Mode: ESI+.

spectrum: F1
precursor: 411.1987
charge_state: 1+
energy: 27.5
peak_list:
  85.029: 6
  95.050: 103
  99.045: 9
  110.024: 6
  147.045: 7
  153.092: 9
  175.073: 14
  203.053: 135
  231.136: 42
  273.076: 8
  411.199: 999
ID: Likely formula C19H32O8 ([M+Na]+, ion C19H32NaO8+).
Ranked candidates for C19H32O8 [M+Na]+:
  CC(=O)CCC1C(C)=CC(OC2OC(CO)C(O)C(O)C2O)C(O)C1(C)C (0.09)
  Rehmaionoside C, CC(=O)C=CC1(O)C(C)(C)CCCC1(C)OC1OC(CO)C(O)C(O)C1O (0.05)
  CC(=O)CCC1=C(C)C(OC2OC(CO)C(O)C(O)C2O)C(O)CC1(C)C (0.05)
  Icariside B8, CC(=O)CCC1=C(C)C(O)C(OC2OC(CO)C(O)C(O)C2O)CC1(C)C (0.04)
  Ascleposide E, CC(=O)CCC1C2(C)COC1(C)CC(OC1OC(CO)C(O)C(O)C1O)C2 (0.03)
  something else (0.74)
Peaks:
  85.029 C4H5O2+
  95.050 C6H7O+
  99.045 C5H7O2+
  147.045 C9H7O2+
  153.092 C9H13O2+
  175.073 C9H12NaO2+
  203.053 C6H12NaO6+
  231.136 C13H20NaO2+
  411.199 C19H32NaO8+ precursor

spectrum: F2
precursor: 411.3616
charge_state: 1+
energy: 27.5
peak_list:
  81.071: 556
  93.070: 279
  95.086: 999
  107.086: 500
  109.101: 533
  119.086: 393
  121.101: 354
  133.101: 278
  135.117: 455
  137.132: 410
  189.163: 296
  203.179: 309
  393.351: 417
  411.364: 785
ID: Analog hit: Katonic acid methyl ester | COC(=O)C1(C)CCC2(C)CCC3(C)C(=CCC4C5(C)CCC(O)C(C)(C)C5CCC43C)C2C1 | [M+H-H2O]+ | delta -42.0106 | -C2H2O. That gives C29H47O+.
Peaks:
  81.071 C6H9+
  93.070 C7H9+
  95.086 C7H11+
  107.086 C8H11+
  109.101 C8H13+
  119.086 C9H11+
  121.101 C9H13+
  133.101 C10H13+
  135.117 C10H15+
  137.132 C10H17+
  189.163 C14H21+
  203.179 C15H23+
  393.351 C29H45+ (H2O lost)
  411.364 C29H47O+ precursor

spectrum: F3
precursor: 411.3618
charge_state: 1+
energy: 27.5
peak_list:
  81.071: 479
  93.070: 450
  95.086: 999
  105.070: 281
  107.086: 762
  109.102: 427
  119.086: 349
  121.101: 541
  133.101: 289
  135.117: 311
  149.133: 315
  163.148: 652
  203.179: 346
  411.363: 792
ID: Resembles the [M+H-H2O]+ spectrum of Katonic acid methyl ester (COC(=O)C1(C)CCC2(C)CCC3(C)C(=CCC4C5(C)CCC(O)C(C)(C)C5CCC43C)C2C1, m/z 453.3727); the precursor differs by -C2H2O. That gives C29H47O+.
Peaks:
  81.071 C6H9+
  93.070 C7H9+
  95.086 C7H11+
  105.070 C8H9+
  107.086 C8H11+
  109.102 C8H13+
  119.086 C9H11+
  121.101 C9H13+
  133.101 C10H13+
  135.117 C10H15+
  149.133 C11H17+
  163.148 C12H19+
  203.179 C15H23+
  411.363 C29H47O+ precursor

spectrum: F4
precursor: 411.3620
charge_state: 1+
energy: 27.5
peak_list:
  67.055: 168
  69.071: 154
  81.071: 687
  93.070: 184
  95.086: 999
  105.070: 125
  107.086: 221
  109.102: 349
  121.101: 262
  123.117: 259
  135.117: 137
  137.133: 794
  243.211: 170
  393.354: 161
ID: The ion is C29H47O+. Class: Steroids and steroid derivatives.
Peaks:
  67.055 C5H7+
  69.071 C5H9+
  81.071 C6H9+
  93.070 C7H9+
  95.086 C7H11+
  105.070 C8H9+
  107.086 C8H11+
  109.102 C8H13+
  121.101 C9H13+
  123.117 C9H15+
  135.117 C10H15+
  137.133 C10H17+
  243.211 C18H27+

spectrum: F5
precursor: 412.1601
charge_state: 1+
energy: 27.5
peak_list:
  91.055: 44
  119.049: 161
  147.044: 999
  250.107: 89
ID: The ion is C19H26NO9+. Class: Organooxygen compounds.
Peaks:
  91.055 C7H7+
  119.049 C8H7O+
  147.044 C9H7O2+
  250.107 C13H16NO4+

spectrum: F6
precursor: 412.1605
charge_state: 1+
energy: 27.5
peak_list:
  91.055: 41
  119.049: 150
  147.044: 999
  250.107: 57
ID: The ion is C19H26NO9+. Class: Organooxygen compounds.
Peaks:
  91.055 C7H7+
  119.049 C8H7O+
  147.044 C9H7O2+
  250.107 C13H16NO4+

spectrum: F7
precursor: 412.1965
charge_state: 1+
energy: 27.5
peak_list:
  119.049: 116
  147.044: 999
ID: Likely formula C20H30NO8 ([M]+, ion C20H30NO8+). Class: Cinnamic acids and derivatives.
Peaks:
  119.049 C8H7O+
  147.044 C9H7O2+

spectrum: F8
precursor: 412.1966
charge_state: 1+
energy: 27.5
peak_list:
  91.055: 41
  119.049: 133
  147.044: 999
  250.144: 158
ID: Likely formula C20H30NO8 ([M]+, ion C20H30NO8+). Class: Cinnamic acids and derivatives.
Peaks:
  91.055 C7H7+
  119.049 C8H7O+
  147.044 C9H7O2+
  250.144 C14H20NO3+

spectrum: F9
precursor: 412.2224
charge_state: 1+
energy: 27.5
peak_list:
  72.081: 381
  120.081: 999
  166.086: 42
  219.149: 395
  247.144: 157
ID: Likely formula C23H29N3O4 ([M+H]+, ion C23H30N3O4+).
Ranked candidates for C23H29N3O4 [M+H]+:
  Val-Phe-Phe, CC(C)C(N)C(=O)NC(Cc1ccccc1)C(=O)NC(Cc1ccccc1)C(=O)O (0.30)
  Phe-Val-Phe, CC(C)C(NC(=O)C(N)Cc1ccccc1)C(=O)NC(Cc1ccccc1)C(=O)O (0.04)
  something else (0.66)
Peaks:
  72.081 C4H10N+
  120.081 C8H10N+
  166.086 C9H12NO2+
  219.149 C13H19N2O+
  247.144 C14H19N2O2+

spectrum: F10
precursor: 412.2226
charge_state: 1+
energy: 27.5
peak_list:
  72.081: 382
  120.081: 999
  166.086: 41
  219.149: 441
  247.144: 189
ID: Likely formula C23H29N3O4 ([M+H]+, ion C23H30N3O4+).
Ranked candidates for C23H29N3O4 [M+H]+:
  Val-Phe-Phe, CC(C)C(N)C(=O)NC(Cc1ccccc1)C(=O)NC(Cc1ccccc1)C(=O)O (0.30)
  Phe-Val-Phe, CC(C)C(NC(=O)C(N)Cc1ccccc1)C(=O)NC(Cc1ccccc1)C(=O)O (0.04)
  something else (0.66)
Peaks:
  72.081 C4H10N+
  120.081 C8H10N+
  166.086 C9H12NO2+
  219.149 C13H19N2O+
  247.144 C14H19N2O2+

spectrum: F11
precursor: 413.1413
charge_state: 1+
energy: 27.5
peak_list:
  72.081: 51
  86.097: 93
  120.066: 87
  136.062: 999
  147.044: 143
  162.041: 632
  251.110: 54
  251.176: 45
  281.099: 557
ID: Formula C15H20N6O8, ion [M+H]+. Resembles N6-Threonylcarbamoyladenosine (CC(O)C(NC(=O)Nc1ncnc2c1ncn2C1OC(CO)C(O)C1O)C(=O)O) but not peak for peak; possibly an isomer. (Nucleosides, nucleotides, and analogues > Purine nucleosides). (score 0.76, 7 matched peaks).
Peaks:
  120.066 C4H10NO3+
  136.062 C5H6N5+
  162.041 C6H4N5O+
  281.099 C10H13N6O4+

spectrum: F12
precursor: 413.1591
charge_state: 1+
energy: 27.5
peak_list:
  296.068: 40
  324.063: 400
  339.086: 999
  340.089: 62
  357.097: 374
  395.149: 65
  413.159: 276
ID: Likely formula C23H24O7 ([M+H]+, ion C23H25O7+).
Peaks:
  324.063 C18H12O6+•
  339.086 C19H15O6+ (C4H10O lost)
  357.097 C19H17O7+ (C4H8 lost)
  395.149 C23H23O6+ (H2O lost)
  413.159 C23H25O7+ precursor

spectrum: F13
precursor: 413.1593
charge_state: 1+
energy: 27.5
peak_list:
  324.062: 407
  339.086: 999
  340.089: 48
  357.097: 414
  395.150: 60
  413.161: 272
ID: Likely formula C23H24O7 ([M+H]+, ion C23H25O7+).
Peaks:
  324.062 C18H12O6+•
  339.086 C19H15O6+ (C4H10O lost)
  357.097 C19H17O7+ (C4H8 lost)
  395.150 C23H23O6+ (H2O lost)
  413.161 C23H25O7+ precursor

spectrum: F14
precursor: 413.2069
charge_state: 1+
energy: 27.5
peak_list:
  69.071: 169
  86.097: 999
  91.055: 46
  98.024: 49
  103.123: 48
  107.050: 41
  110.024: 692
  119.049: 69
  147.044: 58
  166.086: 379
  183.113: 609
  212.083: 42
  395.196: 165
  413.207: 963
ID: Ion formula probably C23H29N2O5+.
Peaks:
  69.071 C5H9+
  86.097 C5H12N+
  91.055 C7H7+
  98.024 C4H4NO2+
  103.123 C5H15N2+
  107.050 C7H7O+
  110.024 C5H4NO2+
  119.049 C8H7O+
  147.044 C9H7O2+
  166.086 C9H12NO2+
  183.113 C9H15N2O2+
  395.196 C23H27N2O4+ (H2O lost)
  413.207 C23H29N2O5+ precursor

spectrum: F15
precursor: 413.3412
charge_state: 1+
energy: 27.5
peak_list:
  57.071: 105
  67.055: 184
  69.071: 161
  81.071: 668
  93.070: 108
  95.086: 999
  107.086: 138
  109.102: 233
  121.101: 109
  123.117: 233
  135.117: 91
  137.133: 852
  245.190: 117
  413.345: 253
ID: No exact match. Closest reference: Betulinic Acid, C=C(C)C1CCC2(C(=O)O)CCC3(C)C(CCC4C5(C)CCC(O)C(C)(C)C5CCC43C)C12 ([M+H-H2O]+ 439.3571), shifted by -26.0157 (-C2H2). That gives C28H45O2+. The link is tentative.
Peaks:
  57.071 C4H9+
  67.055 C5H7+
  69.071 C5H9+
  81.071 C6H9+
  93.070 C7H9+
  95.086 C7H11+
  107.086 C8H11+
  109.102 C8H13+
  121.101 C9H13+
  123.117 C9H15+
  135.117 C10H15+
  137.133 C10H17+
  413.345 C28H45O2+ precursor

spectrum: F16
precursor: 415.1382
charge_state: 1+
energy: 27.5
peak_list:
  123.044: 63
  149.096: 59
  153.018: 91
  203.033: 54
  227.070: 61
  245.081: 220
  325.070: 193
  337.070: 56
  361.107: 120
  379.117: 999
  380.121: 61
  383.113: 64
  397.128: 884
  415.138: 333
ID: The ion is C22H23O8+.
Peaks:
  123.044 C7H7O2+
  149.096 C10H13O+
  153.018 C7H5O4+
  203.033 C11H7O4+
  227.070 C14H11O3+
  245.081 C14H13O4+
  325.070 C18H13O6+ (C4H10O2 lost)
  337.070 C19H13O6+ (C3H10O2 lost)
  361.107 C22H17O5+ (3 H2O lost)
  379.117 C22H19O6+ (2 H2O lost)
  383.113 C21H19O7+ (CH4O lost)
  397.128 C22H21O7+ (H2O lost)
  415.138 C22H23O8+ precursor

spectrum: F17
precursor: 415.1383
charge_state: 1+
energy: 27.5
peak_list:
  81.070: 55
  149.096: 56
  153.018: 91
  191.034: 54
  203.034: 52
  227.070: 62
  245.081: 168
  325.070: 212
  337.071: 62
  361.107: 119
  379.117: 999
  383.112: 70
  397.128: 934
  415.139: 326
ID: The ion is C22H23O8+.
Peaks:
  81.070 C6H9+
  149.096 C10H13O+
  153.018 C7H5O4+
  191.034 C10H7O4+
  203.034 C11H7O4+
  227.070 C14H11O3+
  245.081 C14H13O4+
  325.070 C18H13O6+ (C4H10O2 lost)
  337.071 C19H13O6+ (C3H10O2 lost)
  361.107 C22H17O5+ (3 H2O lost)
  379.117 C22H19O6+ (2 H2O lost)
  383.112 C21H19O7+ (CH4O lost)
  397.128 C22H21O7+ (H2O lost)
  415.139 C22H23O8+ precursor

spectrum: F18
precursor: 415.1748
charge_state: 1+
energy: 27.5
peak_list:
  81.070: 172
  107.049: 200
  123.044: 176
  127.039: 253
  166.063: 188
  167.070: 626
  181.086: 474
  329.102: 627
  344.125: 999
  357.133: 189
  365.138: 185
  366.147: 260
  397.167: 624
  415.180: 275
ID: The ion is C23H27O7+.
Peaks:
  81.070 C6H9+
  107.049 C7H7O+
  123.044 C7H7O2+
  127.039 C6H7O3+
  166.063 C9H10O3+•
  167.070 C9H11O3+
  181.086 C10H13O3+
  329.102 C18H17O6+ (C5H10O lost)
  344.125 C19H20O6+•
  357.133 C20H21O6+ (C3H6O lost)
  365.138 C22H21O5+ (CH6O2 lost)
  366.147 C22H22O5+•
  415.180 C23H27O7+ precursor

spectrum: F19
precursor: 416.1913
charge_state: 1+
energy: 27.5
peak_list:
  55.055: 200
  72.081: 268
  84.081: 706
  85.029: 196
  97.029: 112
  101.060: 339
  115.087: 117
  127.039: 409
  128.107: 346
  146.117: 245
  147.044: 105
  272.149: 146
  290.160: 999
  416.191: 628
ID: Ion formula probably C19H30NO9+.
Peaks:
  55.055 C4H7+
  72.081 C4H10N+
  84.081 C5H10N+
  85.029 C4H5O2+
  97.029 C5H5O2+
  101.060 C5H9O2+
  127.039 C6H7O3+
  128.107 C7H14NO+
  146.117 C7H16NO2+
  147.044 C9H7O2+
  272.149 C13H22NO5+
  290.160 C13H24NO6+
  416.191 C19H30NO9+ precursor

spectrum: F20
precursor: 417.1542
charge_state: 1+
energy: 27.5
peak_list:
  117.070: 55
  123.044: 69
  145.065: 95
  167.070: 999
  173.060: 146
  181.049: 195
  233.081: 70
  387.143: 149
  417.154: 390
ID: The ion is C22H25O8+.
Ranked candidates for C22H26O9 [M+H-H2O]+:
  Ciwujiatone, COc1cc(C(=O)C2COC(c3cc(OC)c(O)c(OC)c3)C2CO)cc(OC)c1O (0.34)
  something else (0.66)
Peaks:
  117.070 C9H9+
  123.044 C7H7O2+
  145.065 C10H9O+
  167.070 C9H11O3+
  173.060 C11H9O2+
  181.049 C9H9O4+
  233.081 C13H13O4+
  387.143 C21H23O7+ (CH2O lost)
  417.154 C22H25O8+ precursor

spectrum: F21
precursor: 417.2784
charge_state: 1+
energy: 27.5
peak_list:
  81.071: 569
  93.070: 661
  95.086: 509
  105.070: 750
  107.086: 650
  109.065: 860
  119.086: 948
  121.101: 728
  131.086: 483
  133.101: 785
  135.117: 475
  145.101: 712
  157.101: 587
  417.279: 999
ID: Ion formula probably C29H37O2+.
Peaks:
  81.071 C6H9+
  93.070 C7H9+
  95.086 C7H11+
  105.070 C8H9+
  107.086 C8H11+
  109.065 C7H9O+
  119.086 C9H11+
  121.101 C9H13+
  131.086 C10H11+
  133.101 C10H13+
  135.117 C10H15+
  145.101 C11H13+
  157.101 C12H13+
  417.279 C29H37O2+ precursor

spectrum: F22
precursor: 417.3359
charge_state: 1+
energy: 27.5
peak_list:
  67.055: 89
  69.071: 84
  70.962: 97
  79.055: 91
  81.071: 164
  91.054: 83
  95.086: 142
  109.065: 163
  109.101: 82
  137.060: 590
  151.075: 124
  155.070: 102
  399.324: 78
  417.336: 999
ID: The ion is C27H45O3+.
Peaks:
  67.055 C5H7+
  69.071 C5H9+
  79.055 C6H7+
  81.071 C6H9+
  91.054 C7H7+
  95.086 C7H11+
  109.065 C7H9O+
  109.101 C8H13+
  137.060 C8H9O2+
  151.075 C9H11O2+
  155.070 C8H11O3+
  417.336 C27H45O3+ precursor

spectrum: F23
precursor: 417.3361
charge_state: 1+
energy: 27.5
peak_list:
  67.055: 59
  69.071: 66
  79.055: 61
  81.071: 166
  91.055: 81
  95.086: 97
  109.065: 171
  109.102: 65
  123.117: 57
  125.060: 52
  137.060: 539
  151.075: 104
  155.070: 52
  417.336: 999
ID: The ion is C27H45O3+.
Ranked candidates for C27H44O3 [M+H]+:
  Secalciferol, C=C1CCC(O)CC1=CC=C1CCCC2(C)C1CCC2C(C)CCC(O)C(C)(C)O (0.14)
  something else (0.86)
Peaks:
  67.055 C5H7+
  69.071 C5H9+
  79.055 C6H7+
  81.071 C6H9+
  91.055 C7H7+
  95.086 C7H11+
  109.065 C7H9O+
  109.102 C8H13+
  123.117 C9H15+
  125.060 C7H9O2+
  137.060 C8H9O2+
  151.075 C9H11O2+
  155.070 C8H11O3+
  417.336 C27H45O3+ precursor

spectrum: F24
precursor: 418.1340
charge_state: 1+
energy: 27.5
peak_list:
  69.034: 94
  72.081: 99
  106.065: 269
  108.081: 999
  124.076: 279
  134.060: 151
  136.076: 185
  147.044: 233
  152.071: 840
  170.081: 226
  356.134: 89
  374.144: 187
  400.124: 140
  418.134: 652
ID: The ion is C17H24NO11+. Class: Pyridines and derivatives.
Peaks:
  69.034 C4H5O+
  72.081 C4H10N+
  106.065 C7H8N+
  108.081 C7H10N+
  124.076 C7H10NO+
  134.060 C8H8NO+
  136.076 C8H10NO+
  147.044 C9H7O2+
  152.071 C8H10NO2+
  170.081 C8H12NO3+
  356.134 C16H22NO8+ (CH2O3 lost)
  374.144 C16H24NO9+ (CO2 lost)
  400.124 C17H22NO10+ (H2O lost)
  418.134 C17H24NO11+ precursor

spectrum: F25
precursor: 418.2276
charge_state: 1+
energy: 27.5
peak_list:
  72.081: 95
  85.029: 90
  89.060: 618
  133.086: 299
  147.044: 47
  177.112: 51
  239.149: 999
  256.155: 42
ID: Likely formula C16H32O11 ([M+NH4]+, ion C16H36NO11+). Class: Organooxygen compounds.
Ranked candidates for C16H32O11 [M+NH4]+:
  OCCOCCOCCOCCOCCOC1OC(CO)C(O)C(O)C1O (in silico) (0.20)
  something else (0.80)
Peaks:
  85.029 C4H5O2+
  89.060 C4H9O2+
  133.086 C6H13O3+
  147.044 C9H7O2+
  177.112 C8H17O4+
  239.149 C10H23O6+
  256.155 C13H22NO4+

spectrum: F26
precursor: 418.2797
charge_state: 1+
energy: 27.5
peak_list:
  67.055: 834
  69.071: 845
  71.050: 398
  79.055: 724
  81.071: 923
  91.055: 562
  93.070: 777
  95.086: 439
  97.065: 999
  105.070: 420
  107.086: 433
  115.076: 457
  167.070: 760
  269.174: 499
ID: Likely formula C21H36O7 ([M+NH4]+, ion C21H40NO7+).
Peaks:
  67.055 C5H7+
  69.071 C5H9+
  71.050 C4H7O+
  79.055 C6H7+
  81.071 C6H9+
  91.055 C7H7+
  93.070 C7H9+
  95.086 C7H11+
  97.065 C6H9O+
  105.070 C8H9+
  107.086 C8H11+
  115.076 C6H11O2+
  167.070 C9H11O3+
  269.174 C15H25O4+

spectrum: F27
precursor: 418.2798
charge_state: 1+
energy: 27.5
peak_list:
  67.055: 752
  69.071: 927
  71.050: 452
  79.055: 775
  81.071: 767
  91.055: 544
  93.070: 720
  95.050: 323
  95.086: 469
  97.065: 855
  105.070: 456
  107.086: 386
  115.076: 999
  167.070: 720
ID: Likely formula C21H36O7 ([M+NH4]+, ion C21H40NO7+).
Peaks:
  67.055 C5H7+
  69.071 C5H9+
  71.050 C4H7O+
  79.055 C6H7+
  81.071 C6H9+
  91.055 C7H7+
  93.070 C7H9+
  95.050 C6H7O+
  95.086 C7H11+
  97.065 C6H9O+
  105.070 C8H9+
  107.086 C8H11+
  115.076 C6H11O2+
  167.070 C9H11O3+

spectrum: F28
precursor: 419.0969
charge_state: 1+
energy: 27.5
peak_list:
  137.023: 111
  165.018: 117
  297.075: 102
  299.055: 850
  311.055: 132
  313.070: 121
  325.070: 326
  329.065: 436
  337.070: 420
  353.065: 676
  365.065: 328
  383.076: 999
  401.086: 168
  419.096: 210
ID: The ion is C20H19O10+. Class: Flavonoids.
Peaks:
  137.023 C7H5O3+
  165.018 C8H5O4+
  297.075 C17H13O5+
  299.055 C16H11O6+
  311.055 C17H11O6+
  313.070 C17H13O6+
  325.070 C18H13O6+ (C2H6O4 lost)
  329.065 C17H13O7+ (C3H6O3 lost)
  337.070 C19H13O6+ (CH6O4 lost)
  353.065 C19H13O7+ (CH6O3 lost)
  365.065 C20H13O7+ (3 H2O lost)
  383.076 C20H15O8+ (2 H2O lost)
  401.086 C20H17O9+ (H2O lost)
  419.096 C20H19O10+ precursor

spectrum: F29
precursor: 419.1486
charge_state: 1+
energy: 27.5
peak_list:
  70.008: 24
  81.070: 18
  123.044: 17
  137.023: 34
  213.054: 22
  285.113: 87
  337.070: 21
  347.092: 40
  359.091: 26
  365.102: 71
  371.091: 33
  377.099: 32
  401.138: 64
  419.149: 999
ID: The ion is C25H23O6+.
Peaks:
  81.070 C6H9+
  123.044 C7H7O2+
  137.023 C7H5O3+
  213.054 C13H9O3+
  285.113 C17H17O4+
  337.070 C19H13O6+ (C6H10 lost)
  347.092 C21H15O5+ (C4H8O lost)
  359.091 C22H15O5+ (C3H8O lost)
  365.102 C21H17O6+ (C4H6 lost)
  371.091 C23H15O5+ (C2H8O lost)
  401.138 C25H21O5+ (H2O lost)
  419.149 C25H23O6+ precursor

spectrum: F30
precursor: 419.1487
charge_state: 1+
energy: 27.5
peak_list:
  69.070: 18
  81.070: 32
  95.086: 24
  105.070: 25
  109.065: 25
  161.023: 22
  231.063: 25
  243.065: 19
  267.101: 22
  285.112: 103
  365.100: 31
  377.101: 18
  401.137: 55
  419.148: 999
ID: The ion is C25H23O6+.
Peaks:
  69.070 C5H9+
  81.070 C6H9+
  95.086 C7H11+
  105.070 C8H9+
  109.065 C7H9O+
  161.023 C9H5O3+
  243.065 C14H11O4+
  267.101 C17H15O3+
  285.112 C17H17O4+
  377.101 C22H17O6+ (C3H6 lost)
  401.137 C25H21O5+ (H2O lost)
  419.148 C25H23O6+ precursor

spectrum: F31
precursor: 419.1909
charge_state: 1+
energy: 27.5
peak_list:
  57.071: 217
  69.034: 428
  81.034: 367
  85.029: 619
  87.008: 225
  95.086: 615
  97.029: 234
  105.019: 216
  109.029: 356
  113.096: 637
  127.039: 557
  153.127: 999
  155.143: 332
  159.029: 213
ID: The ion is C19H31O10+.
Peaks:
  57.071 C4H9+
  69.034 C4H5O+
  81.034 C5H5O+
  85.029 C4H5O2+
  87.008 C3H3O3+
  95.086 C7H11+
  97.029 C5H5O2+
  105.019 C3H5O4+
  109.029 C6H5O2+
  113.096 C7H13O+
  127.039 C6H7O3+
  153.127 C10H17O+
  155.143 C10H19O+
  159.029 C6H7O5+

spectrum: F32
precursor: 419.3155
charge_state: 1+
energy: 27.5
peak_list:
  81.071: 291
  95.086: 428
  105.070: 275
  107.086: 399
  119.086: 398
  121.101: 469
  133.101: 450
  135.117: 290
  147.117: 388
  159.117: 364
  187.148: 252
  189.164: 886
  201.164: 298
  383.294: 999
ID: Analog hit: Deoxycholic acid | CC(CCC(=O)O)C1CCC2C3CCC4CC(O)CCC4(C)C3CC(O)C12C | [M+H-H2O]+ | delta +44.0262 | +C2H4O. Ion formula C26H43O4+. The scaffold is a hypothesis.
Peaks:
  81.071 C6H9+
  95.086 C7H11+
  105.070 C8H9+
  107.086 C8H11+
  119.086 C9H11+
  121.101 C9H13+
  133.101 C10H13+
  135.117 C10H15+
  147.117 C11H15+
  159.117 C12H15+
  187.148 C14H19+
  189.164 C14H21+
  201.164 C15H21+
  383.294 C26H39O2+ (2 H2O lost)

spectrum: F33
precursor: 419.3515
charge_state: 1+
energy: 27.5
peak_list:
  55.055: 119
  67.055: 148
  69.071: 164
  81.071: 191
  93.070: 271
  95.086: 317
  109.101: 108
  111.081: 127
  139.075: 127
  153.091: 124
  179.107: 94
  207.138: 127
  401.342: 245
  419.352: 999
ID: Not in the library, but it fragments like Cholestan-3-One (CC(C)CCCC(C)C1CCC2C3CCC4CC(=O)CCC4(C)C3CCC12C) offset by +31.9898 = +O2. So [M+H]+ of C27H46O3. The link is tentative.
Peaks:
  55.055 C4H7+
  67.055 C5H7+
  69.071 C5H9+
  81.071 C6H9+
  93.070 C7H9+
  95.086 C7H11+
  109.101 C8H13+
  139.075 C8H11O2+
  153.091 C9H13O2+
  179.107 C11H15O2+
  207.138 C13H19O2+
  419.352 C27H47O3+ precursor

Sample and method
Source given for the study: Ormosia hosiei
Mass spectrometer: Q Exactive
Title: Reference metabolome of Ormosia hosiei, several tissues, redundant spectra removed
